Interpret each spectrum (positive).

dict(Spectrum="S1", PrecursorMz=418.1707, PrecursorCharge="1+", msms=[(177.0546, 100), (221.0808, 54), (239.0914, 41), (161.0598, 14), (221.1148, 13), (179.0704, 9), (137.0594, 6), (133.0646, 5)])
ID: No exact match. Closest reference: 5-Benzofuranpropanoic acid, 4-(beta-D-glucopyranosyloxy)-6-methoxy-, COc1cc2occc2c(OC2OC(CO)C(O)C(O)C2O)c1CCC(=O)O ([M+NH4]+ 416.1551), shifted by +2.0157 (+H2). (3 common, 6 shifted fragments) Ion C18H28NO10+, neutral C18H24O10. Treat the relationship as a lead only. Collision energy 27.5.
Assigned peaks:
  133.0646: C9H9O+
  161.0598: C10H9O2+
  177.0546: C10H9O3+
  179.0704: C10H11O3+
  221.0808: C12H13O4+
  239.0914: C12H15O5+

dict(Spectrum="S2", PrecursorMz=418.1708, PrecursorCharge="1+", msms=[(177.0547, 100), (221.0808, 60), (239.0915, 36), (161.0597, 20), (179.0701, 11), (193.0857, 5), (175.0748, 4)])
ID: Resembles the [M+NH4]+ spectrum of 5-Benzofuranpropanoic acid, 4-(beta-D-glucopyranosyloxy)-6-methoxy- (COc1cc2occc2c(OC2OC(CO)C(O)C(O)C2O)c1CCC(=O)O, m/z 416.1551); the precursor differs by +H2. 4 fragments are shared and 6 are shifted. So [M+NH4]+ of C18H24O10. The link is tentative. Collision energy 27.5.
Assigned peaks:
  161.0597: C10H9O2+
  177.0547: C10H9O3+
  179.0701: C10H11O3+
  193.0857: C11H13O3+
  221.0808: C12H13O4+
  239.0915: C12H15O5+

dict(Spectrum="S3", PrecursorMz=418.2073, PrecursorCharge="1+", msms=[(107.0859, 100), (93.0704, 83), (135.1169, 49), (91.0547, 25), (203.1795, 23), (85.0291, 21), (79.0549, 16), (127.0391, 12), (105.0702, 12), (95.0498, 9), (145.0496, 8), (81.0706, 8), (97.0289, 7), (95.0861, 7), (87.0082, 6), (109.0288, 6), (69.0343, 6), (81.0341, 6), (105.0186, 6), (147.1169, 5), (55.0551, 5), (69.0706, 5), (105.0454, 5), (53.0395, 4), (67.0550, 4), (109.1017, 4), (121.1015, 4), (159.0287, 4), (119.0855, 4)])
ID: Ion C19H32NO9+, likely [M+NH4]+ of C19H28O9; structure open. Likely class: Prenol lipids. Confidence 0.97. Collision energy 27.5.
Assigned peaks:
  53.0395: C4H5+
  55.0551: C4H7+
  67.0550: C5H7+
  69.0343: C4H5O+
  69.0706: C5H9+
  79.0549: C6H7+
  81.0341: C5H5O+
  81.0706: C6H9+
  85.0291: C4H5O2+
  87.0082: C3H3O3+
  91.0547: C7H7+
  93.0704: C7H9+
  95.0498: C6H7O+
  95.0861: C7H11+
  97.0289: C5H5O2+
  105.0186: C3H5O4+
  105.0702: C8H9+
  107.0859: C8H11+
  109.0288: C6H5O2+
  109.1017: C8H13+
  119.0855: C9H11+
  121.1015: C9H13+
  127.0391: C6H7O3+
  135.1169: C10H15+
  145.0496: C6H9O4+
  147.1169: C11H15+
  159.0287: C6H7O5+
  203.1795: C15H23+

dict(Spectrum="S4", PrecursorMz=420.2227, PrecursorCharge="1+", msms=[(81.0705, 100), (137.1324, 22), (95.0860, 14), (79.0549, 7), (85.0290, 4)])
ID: Ion C19H34NO9+, likely [M+NH4]+ of C19H30O9; structure open. Confidence 0.98. Collision energy 27.5.
Ranked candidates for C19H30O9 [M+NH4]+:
  C=CC(C)(CCC=C(C)C)OC1OC(COC(=O)CC(=O)O)C(O)C(O)C1O (44%)
  CC(C)=CCCC(C)=CCOC1OC(COC(=O)CC(=O)O)C(O)C(O)C1O (33%)
  other (23%)
Assigned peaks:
  79.0549: C6H7+
  81.0705: C6H9+
  85.0290: C4H5O2+
  95.0860: C7H11+
  137.1324: C10H17+

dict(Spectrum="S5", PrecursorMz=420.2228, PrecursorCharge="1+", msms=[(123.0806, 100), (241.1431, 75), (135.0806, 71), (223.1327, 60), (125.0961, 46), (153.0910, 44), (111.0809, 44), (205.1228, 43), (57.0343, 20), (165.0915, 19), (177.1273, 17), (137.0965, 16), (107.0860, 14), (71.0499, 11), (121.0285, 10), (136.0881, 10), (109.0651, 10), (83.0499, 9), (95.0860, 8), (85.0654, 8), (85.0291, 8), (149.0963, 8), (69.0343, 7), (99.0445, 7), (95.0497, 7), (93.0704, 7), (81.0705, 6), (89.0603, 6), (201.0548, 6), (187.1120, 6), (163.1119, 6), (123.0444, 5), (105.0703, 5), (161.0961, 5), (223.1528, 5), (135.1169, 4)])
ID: Ion C19H34NO9+, likely [M+NH4]+ of C19H30O9; structure open. Confidence 0.99. Collision energy 27.5.
Assigned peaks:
  57.0343: C3H5O+
  69.0343: C4H5O+
  71.0499: C4H7O+
  81.0705: C6H9+
  83.0499: C5H7O+
  85.0291: C4H5O2+
  85.0654: C5H9O+
  89.0603: C4H9O2+
  93.0704: C7H9+
  95.0497: C6H7O+
  95.0860: C7H11+
  99.0445: C5H7O2+
  105.0703: C8H9+
  107.0860: C8H11+
  109.0651: C7H9O+
  111.0809: C7H11O+
  121.0285: C7H5O2+
  123.0444: C7H7O2+
  123.0806: C8H11O+
  125.0961: C8H13O+
  135.0806: C9H11O+
  135.1169: C10H15+
  136.0881: C9H12O+•
  137.0965: C9H13O+
  149.0963: C10H13O+
  153.0910: C9H13O2+
  161.0961: C11H13O+
  163.1119: C11H15O+
  165.0915: C10H13O2+
  177.1273: C12H17O+
  187.1120: C13H15O+
  201.0548: C12H9O3+
  205.1228: C13H17O2+
  223.1327: C13H19O3+
  241.1431: C13H21O4+

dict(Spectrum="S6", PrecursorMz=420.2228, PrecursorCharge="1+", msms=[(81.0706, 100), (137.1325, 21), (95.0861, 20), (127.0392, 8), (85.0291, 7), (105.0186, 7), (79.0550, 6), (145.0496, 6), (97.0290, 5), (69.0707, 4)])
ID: Ion C19H34NO9+, likely [M+NH4]+ of C19H30O9; structure open. Confidence 0.98. Collision energy 27.5.
Ranked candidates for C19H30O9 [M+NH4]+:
  C=CC(C)(CCC=C(C)C)OC1OC(COC(=O)CC(=O)O)C(O)C(O)C1O (44%)
  CC(C)=CCCC(C)=CCOC1OC(COC(=O)CC(=O)O)C(O)C(O)C1O (33%)
  other (23%)
Assigned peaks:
  69.0707: C5H9+
  79.0550: C6H7+
  81.0706: C6H9+
  85.0291: C4H5O2+
  95.0861: C7H11+
  97.0290: C5H5O2+
  105.0186: C3H5O4+
  127.0392: C6H7O3+
  137.1325: C10H17+
  145.0496: C6H9O4+

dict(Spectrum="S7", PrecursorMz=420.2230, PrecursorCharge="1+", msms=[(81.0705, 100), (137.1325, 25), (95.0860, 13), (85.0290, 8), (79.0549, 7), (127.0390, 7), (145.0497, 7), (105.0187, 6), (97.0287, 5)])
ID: Ion C19H34NO9+, likely [M+NH4]+ of C19H30O9; structure open. Confidence 0.98. Collision energy 27.5.
Ranked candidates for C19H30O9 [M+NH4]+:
  C=CC(C)(CCC=C(C)C)OC1OC(COC(=O)CC(=O)O)C(O)C(O)C1O (44%)
  CC(C)=CCCC(C)=CCOC1OC(COC(=O)CC(=O)O)C(O)C(O)C1O (33%)
  other (23%)
Assigned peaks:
  79.0549: C6H7+
  81.0705: C6H9+
  85.0290: C4H5O2+
  95.0860: C7H11+
  97.0287: C5H5O2+
  105.0187: C3H5O4+
  127.0390: C6H7O3+
  137.1325: C10H17+
  145.0497: C6H9O4+

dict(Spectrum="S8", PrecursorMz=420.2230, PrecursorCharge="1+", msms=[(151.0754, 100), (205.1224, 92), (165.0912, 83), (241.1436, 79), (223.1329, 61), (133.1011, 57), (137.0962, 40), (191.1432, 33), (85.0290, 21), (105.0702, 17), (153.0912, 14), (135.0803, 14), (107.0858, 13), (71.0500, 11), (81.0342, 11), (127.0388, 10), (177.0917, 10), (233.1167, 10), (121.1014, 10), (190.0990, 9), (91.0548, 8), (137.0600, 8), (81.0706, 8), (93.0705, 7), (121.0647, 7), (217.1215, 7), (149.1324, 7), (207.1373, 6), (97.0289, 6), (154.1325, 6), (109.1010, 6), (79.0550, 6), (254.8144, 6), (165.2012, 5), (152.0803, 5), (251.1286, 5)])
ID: Ion C19H34NO9+, likely [M+NH4]+ of C19H30O9; structure open. Confidence 0.98. Collision energy 27.5.
Assigned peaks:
  71.0500: C4H7O+
  79.0550: C6H7+
  81.0342: C5H5O+
  81.0706: C6H9+
  85.0290: C4H5O2+
  91.0548: C7H7+
  93.0705: C7H9+
  97.0289: C5H5O2+
  105.0702: C8H9+
  107.0858: C8H11+
  109.1010: C8H13+
  121.0647: C8H9O+
  121.1014: C9H13+
  127.0388: C6H7O3+
  133.1011: C10H13+
  135.0803: C9H11O+
  137.0600: C8H9O2+
  137.0962: C9H13O+
  149.1324: C11H17+
  151.0754: C9H11O2+
  153.0912: C9H13O2+
  165.0912: C10H13O2+
  177.0917: C11H13O2+
  191.1432: C13H19O+
  205.1224: C13H17O2+
  207.1373: C13H19O2+
  217.1215: C14H17O2+
  223.1329: C13H19O3+
  241.1436: C13H21O4+

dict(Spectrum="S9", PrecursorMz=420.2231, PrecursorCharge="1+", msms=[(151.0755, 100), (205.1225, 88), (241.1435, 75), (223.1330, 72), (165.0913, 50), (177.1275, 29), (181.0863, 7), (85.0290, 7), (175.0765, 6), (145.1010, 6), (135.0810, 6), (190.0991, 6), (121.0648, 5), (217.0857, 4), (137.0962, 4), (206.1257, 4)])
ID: Ion C19H34NO9+, likely [M+NH4]+ of C19H30O9; structure open. Confidence 0.99. Collision energy 27.5.
Assigned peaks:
  85.0290: C4H5O2+
  121.0648: C8H9O+
  135.0810: C9H11O+
  137.0962: C9H13O+
  145.1010: C11H13+
  151.0755: C9H11O2+
  165.0913: C10H13O2+
  177.1275: C12H17O+
  181.0863: C10H13O3+
  205.1225: C13H17O2+
  217.0857: C13H13O3+
  223.1330: C13H19O3+
  241.1435: C13H21O4+

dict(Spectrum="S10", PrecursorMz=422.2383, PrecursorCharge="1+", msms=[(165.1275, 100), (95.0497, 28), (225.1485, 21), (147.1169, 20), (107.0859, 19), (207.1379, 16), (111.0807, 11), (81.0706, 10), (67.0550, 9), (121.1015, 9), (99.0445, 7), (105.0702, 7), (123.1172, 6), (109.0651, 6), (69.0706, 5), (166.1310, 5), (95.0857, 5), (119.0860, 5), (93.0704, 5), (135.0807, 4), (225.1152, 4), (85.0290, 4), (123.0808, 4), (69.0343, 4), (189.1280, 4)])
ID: Ion C19H36NO9+, likely [M+NH4]+ of C19H32O9; structure open. Confidence 0.96. Collision energy 27.5.
Assigned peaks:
  67.0550: C5H7+
  69.0343: C4H5O+
  69.0706: C5H9+
  81.0706: C6H9+
  85.0290: C4H5O2+
  93.0704: C7H9+
  95.0497: C6H7O+
  95.0857: C7H11+
  99.0445: C5H7O2+
  105.0702: C8H9+
  107.0859: C8H11+
  109.0651: C7H9O+
  111.0807: C7H11O+
  119.0860: C9H11+
  121.1015: C9H13+
  123.0808: C8H11O+
  123.1172: C9H15+
  135.0807: C9H11O+
  147.1169: C11H15+
  165.1275: C11H17O+
  189.1280: C13H17O+
  207.1379: C13H19O2+
  225.1485: C13H21O3+

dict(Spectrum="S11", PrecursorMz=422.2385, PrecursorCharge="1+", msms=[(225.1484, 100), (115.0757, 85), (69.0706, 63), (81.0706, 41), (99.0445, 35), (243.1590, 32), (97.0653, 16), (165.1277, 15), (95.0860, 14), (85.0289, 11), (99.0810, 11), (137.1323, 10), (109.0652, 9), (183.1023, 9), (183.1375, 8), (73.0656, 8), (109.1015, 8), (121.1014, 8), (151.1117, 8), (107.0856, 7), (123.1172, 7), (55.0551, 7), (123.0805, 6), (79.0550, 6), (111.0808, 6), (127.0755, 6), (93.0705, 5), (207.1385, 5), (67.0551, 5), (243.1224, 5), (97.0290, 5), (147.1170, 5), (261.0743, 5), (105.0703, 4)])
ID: Ion C19H36NO9+, likely [M+NH4]+ of C19H32O9; structure open. Confidence 0.95. Collision energy 27.5.
Assigned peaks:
  55.0551: C4H7+
  67.0551: C5H7+
  69.0706: C5H9+
  73.0656: C4H9O+
  79.0550: C6H7+
  81.0706: C6H9+
  85.0289: C4H5O2+
  93.0705: C7H9+
  95.0860: C7H11+
  97.0290: C5H5O2+
  97.0653: C6H9O+
  99.0445: C5H7O2+
  99.0810: C6H11O+
  105.0703: C8H9+
  107.0856: C8H11+
  109.0652: C7H9O+
  109.1015: C8H13+
  111.0808: C7H11O+
  115.0757: C6H11O2+
  121.1014: C9H13+
  123.0805: C8H11O+
  123.1172: C9H15+
  127.0755: C7H11O2+
  137.1323: C10H17+
  147.1170: C11H15+
  151.1117: C10H15O+
  165.1277: C11H17O+
  183.1023: C10H15O3+
  183.1375: C11H19O2+
  207.1385: C13H19O2+
  225.1484: C13H21O3+
  243.1224: C12H19O5+
  243.1590: C13H23O4+

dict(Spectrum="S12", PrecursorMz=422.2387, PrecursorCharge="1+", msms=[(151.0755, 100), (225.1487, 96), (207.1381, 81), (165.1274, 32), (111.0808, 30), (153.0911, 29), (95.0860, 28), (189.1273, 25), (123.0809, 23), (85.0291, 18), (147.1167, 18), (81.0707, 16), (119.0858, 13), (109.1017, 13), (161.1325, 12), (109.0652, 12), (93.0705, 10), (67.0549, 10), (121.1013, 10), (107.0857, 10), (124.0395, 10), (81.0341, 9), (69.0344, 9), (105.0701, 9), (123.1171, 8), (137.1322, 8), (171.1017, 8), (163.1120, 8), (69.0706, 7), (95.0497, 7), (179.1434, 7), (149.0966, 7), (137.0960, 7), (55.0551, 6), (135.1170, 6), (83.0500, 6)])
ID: Ion C19H36NO9+, likely [M+NH4]+ of C19H32O9; structure open. Confidence 0.98. Collision energy 27.5.
Assigned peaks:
  55.0551: C4H7+
  67.0549: C5H7+
  69.0344: C4H5O+
  69.0706: C5H9+
  81.0341: C5H5O+
  81.0707: C6H9+
  83.0500: C5H7O+
  85.0291: C4H5O2+
  93.0705: C7H9+
  95.0497: C6H7O+
  95.0860: C7H11+
  105.0701: C8H9+
  107.0857: C8H11+
  109.0652: C7H9O+
  109.1017: C8H13+
  111.0808: C7H11O+
  119.0858: C9H11+
  121.1013: C9H13+
  123.0809: C8H11O+
  123.1171: C9H15+
  135.1170: C10H15+
  137.0960: C9H13O+
  137.1322: C10H17+
  147.1167: C11H15+
  149.0966: C10H13O+
  151.0755: C9H11O2+
  153.0911: C9H13O2+
  161.1325: C12H17+
  163.1120: C11H15O+
  165.1274: C11H17O+
  171.1017: C9H15O3+
  179.1434: C12H19O+
  189.1273: C13H17O+
  207.1381: C13H19O2+
  225.1487: C13H21O3+

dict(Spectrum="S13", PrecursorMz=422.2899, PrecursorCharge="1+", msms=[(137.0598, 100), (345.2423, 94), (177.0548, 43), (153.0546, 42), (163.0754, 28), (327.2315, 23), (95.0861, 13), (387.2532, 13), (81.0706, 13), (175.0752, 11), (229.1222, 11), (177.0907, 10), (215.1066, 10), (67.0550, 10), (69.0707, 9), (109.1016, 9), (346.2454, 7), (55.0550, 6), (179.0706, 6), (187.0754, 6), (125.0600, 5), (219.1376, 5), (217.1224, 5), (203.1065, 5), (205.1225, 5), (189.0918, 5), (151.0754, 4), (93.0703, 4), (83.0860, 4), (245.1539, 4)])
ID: Composition C24H40NO5+; not identified further. Confidence 0.99. Collision energy 27.5.
Assigned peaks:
  55.0550: C4H7+
  67.0550: C5H7+
  69.0707: C5H9+
  81.0706: C6H9+
  83.0860: C6H11+
  93.0703: C7H9+
  95.0861: C7H11+
  109.1016: C8H13+
  125.0600: C7H9O2+
  137.0598: C8H9O2+
  151.0754: C9H11O2+
  153.0546: C8H9O3+
  163.0754: C10H11O2+
  175.0752: C11H11O2+
  177.0548: C10H9O3+
  177.0907: C11H13O2+
  179.0706: C10H11O3+
  187.0754: C12H11O2+
  189.0918: C12H13O2+
  203.1065: C13H15O2+
  205.1225: C13H17O2+
  215.1066: C14H15O2+
  217.1224: C14H17O2+
  219.1376: C14H19O2+
  229.1222: C15H17O2+
  245.1539: C16H21O2+
  327.2315: C22H31O2+ (loss of C2H9NO3)
  345.2423: C22H33O3+ (loss of C2H7NO2)
  387.2532: C24H35O4+ (loss of H2O + NH3)

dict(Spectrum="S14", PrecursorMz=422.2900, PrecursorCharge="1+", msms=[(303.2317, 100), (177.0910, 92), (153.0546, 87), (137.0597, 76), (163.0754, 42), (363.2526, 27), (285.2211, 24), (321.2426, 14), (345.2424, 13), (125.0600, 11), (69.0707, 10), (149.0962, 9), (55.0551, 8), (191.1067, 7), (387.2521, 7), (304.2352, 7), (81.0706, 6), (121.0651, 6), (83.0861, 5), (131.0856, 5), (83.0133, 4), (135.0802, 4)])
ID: Composition C24H40NO5+; not identified further. Confidence 0.99. Collision energy 27.5.
Assigned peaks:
  55.0551: C4H7+
  69.0707: C5H9+
  81.0706: C6H9+
  83.0133: C4H3O2+
  83.0861: C6H11+
  121.0651: C8H9O+
  125.0600: C7H9O2+
  131.0856: C10H11+
  135.0802: C9H11O+
  137.0597: C8H9O2+
  149.0962: C10H13O+
  153.0546: C8H9O3+
  163.0754: C10H11O2+
  177.0910: C11H13O2+
  191.1067: C12H15O2+
  285.2211: C20H29O+
  303.2317: C20H31O2+
  321.2426: C20H33O3+
  345.2424: C22H33O3+ (loss of C2H7NO2)
  363.2526: C22H35O4+ (loss of C2H5NO)
  387.2521: C24H35O4+ (loss of H2O + NH3)

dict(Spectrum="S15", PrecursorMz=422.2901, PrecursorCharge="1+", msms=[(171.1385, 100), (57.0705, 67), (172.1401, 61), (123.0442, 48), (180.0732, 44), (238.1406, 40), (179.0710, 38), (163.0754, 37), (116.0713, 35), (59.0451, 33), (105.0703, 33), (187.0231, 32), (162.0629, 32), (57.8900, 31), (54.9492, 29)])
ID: Composition C24H40NO5+; not identified further. Confidence 0.92. Collision energy 27.5.
Assigned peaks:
  57.0705: C4H9+
  105.0703: C8H9+
  116.0713: C5H10NO2+
  123.0442: C7H7O2+
  163.0754: C10H11O2+
  171.1385: C10H19O2+
  179.0710: C10H11O3+

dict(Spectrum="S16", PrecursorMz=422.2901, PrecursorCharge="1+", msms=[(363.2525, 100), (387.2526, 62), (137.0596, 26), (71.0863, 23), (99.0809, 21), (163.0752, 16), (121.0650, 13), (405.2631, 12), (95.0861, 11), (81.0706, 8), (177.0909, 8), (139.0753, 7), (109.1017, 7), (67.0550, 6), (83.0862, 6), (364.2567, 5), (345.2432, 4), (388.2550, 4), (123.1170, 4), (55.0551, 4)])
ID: Ion C24H40NO5+, likely [M+NH4]+ of C24H36O5; structure open. Confidence 0.98. Collision energy 27.5.
Assigned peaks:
  55.0551: C4H7+
  67.0550: C5H7+
  71.0863: C5H11+
  81.0706: C6H9+
  83.0862: C6H11+
  95.0861: C7H11+
  99.0809: C6H11O+
  109.1017: C8H13+
  121.0650: C8H9O+
  123.1170: C9H15+
  137.0596: C8H9O2+
  139.0753: C8H11O2+
  163.0752: C10H11O2+
  177.0909: C11H13O2+
  345.2432: C22H33O3+ (loss of C2H7NO2)
  363.2525: C22H35O4+ (loss of C2H5NO)
  387.2526: C24H35O4+ (loss of H2O + NH3)
  405.2631: C24H37O5+ (loss of NH3)

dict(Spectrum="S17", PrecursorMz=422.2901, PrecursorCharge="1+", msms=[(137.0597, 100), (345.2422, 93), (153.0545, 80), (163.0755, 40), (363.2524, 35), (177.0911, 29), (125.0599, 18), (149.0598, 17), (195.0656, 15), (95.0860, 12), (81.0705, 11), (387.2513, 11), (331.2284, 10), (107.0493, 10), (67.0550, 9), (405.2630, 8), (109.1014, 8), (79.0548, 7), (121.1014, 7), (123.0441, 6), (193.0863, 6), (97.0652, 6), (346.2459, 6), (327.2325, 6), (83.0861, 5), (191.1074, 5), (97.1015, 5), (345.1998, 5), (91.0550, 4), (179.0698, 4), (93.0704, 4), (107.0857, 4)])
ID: Ion C24H40NO5+, likely [M+NH4]+ of C24H36O5; structure open. Confidence 0.98. Collision energy 27.5.
Assigned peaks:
  67.0550: C5H7+
  79.0548: C6H7+
  81.0705: C6H9+
  83.0861: C6H11+
  91.0550: C7H7+
  93.0704: C7H9+
  95.0860: C7H11+
  97.0652: C6H9O+
  97.1015: C7H13+
  107.0493: C7H7O+
  107.0857: C8H11+
  109.1014: C8H13+
  121.1014: C9H13+
  123.0441: C7H7O2+
  125.0599: C7H9O2+
  137.0597: C8H9O2+
  149.0598: C9H9O2+
  153.0545: C8H9O3+
  163.0755: C10H11O2+
  177.0911: C11H13O2+
  179.0698: C10H11O3+
  191.1074: C12H15O2+
  193.0863: C11H13O3+
  195.0656: C10H11O4+
  327.2325: C22H31O2+ (loss of C2H9NO3)
  345.2422: C22H33O3+ (loss of C2H7NO2)
  363.2524: C22H35O4+ (loss of C2H5NO)
  405.2630: C24H37O5+ (loss of NH3)

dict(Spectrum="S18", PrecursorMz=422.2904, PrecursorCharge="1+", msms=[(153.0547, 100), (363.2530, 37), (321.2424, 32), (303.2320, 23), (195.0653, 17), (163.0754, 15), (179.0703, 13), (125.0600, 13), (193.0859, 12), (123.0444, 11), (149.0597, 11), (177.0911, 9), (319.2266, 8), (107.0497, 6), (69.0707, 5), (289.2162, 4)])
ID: Composition C24H40NO5+; not identified further. Confidence 0.99. Collision energy 27.5.
Assigned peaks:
  69.0707: C5H9+
  107.0497: C7H7O+
  123.0444: C7H7O2+
  125.0600: C7H9O2+
  149.0597: C9H9O2+
  153.0547: C8H9O3+
  163.0754: C10H11O2+
  177.0911: C11H13O2+
  179.0703: C10H11O3+
  193.0859: C11H13O3+
  195.0653: C10H11O4+
  289.2162: C19H29O2+
  303.2320: C20H31O2+
  319.2266: C20H31O3+
  321.2424: C20H33O3+
  363.2530: C22H35O4+ (loss of C2H5NO)

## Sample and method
Study organism: Ardisia japonica
Mass spectrometer: Q Exactive
Dataset: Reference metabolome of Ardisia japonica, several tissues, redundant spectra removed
